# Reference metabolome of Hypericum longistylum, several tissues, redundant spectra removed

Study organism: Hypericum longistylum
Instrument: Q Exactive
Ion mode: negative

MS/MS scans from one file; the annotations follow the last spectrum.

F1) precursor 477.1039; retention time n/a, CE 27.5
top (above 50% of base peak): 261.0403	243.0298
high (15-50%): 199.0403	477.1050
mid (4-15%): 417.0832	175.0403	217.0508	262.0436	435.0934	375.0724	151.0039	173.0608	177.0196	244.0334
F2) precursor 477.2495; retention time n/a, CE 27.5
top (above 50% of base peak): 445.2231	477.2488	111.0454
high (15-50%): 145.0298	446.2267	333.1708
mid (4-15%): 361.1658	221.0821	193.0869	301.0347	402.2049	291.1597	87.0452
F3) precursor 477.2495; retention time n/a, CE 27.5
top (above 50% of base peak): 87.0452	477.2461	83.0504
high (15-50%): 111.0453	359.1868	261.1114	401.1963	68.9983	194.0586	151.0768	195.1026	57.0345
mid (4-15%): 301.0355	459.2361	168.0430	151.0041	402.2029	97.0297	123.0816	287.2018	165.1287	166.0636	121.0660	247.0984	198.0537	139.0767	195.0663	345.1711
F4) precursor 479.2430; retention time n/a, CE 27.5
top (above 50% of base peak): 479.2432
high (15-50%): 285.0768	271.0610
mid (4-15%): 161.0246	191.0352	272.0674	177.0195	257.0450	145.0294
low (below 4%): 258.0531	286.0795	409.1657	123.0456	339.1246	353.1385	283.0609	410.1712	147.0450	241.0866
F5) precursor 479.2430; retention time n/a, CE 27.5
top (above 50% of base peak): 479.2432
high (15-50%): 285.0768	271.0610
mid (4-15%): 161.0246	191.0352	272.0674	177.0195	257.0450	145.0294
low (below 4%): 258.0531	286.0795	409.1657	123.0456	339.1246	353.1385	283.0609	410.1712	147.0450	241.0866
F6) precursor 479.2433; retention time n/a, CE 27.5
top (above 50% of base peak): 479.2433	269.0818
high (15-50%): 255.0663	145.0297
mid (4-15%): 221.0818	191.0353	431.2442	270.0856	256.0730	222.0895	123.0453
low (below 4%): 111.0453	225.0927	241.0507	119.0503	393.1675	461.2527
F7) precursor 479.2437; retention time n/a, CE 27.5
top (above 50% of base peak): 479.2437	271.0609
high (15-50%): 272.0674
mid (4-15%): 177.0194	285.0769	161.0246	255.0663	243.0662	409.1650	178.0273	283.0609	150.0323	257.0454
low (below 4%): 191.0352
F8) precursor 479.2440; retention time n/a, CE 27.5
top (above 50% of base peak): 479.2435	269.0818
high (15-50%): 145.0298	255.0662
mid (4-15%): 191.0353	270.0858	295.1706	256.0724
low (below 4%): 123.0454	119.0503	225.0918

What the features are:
F1 (477.1039): Composition C22H21O12-; not identified further. Likely class: Organooxygen compounds.
F2 (477.2495): C26H37O8-; most likely C26H38O8 as [M-H]-. No structure assigned.
F3 (477.2495): No annotation.
F4 (479.2430): C29H35O6-; most likely C29H36O6 as [M-H]-. No structure assigned.
F5 (479.2430): C29H35O6-; most likely C29H36O6 as [M-H]-. No structure assigned.
F6 (479.2433): Main product ions: 269.0818 C16H13O4-, 255.0663 C15H11O4-, 221.0818 C12H13O4-, 145.0297 C9H5O2-. C29H35O6-; most likely C29H36O6 as [M-H]-. No structure assigned.
F7 (479.2437): C29H35O6-; most likely C29H36O6 as [M-H]-. No structure assigned.
F8 (479.2440): Main product ions: 269.0818 C16H13O4-, 255.0662 C15H11O4-, 191.0353 C10H7O4-, 145.0298 C9H5O2-. C29H35O6-; most likely C29H36O6 as [M-H]-. No structure assigned.
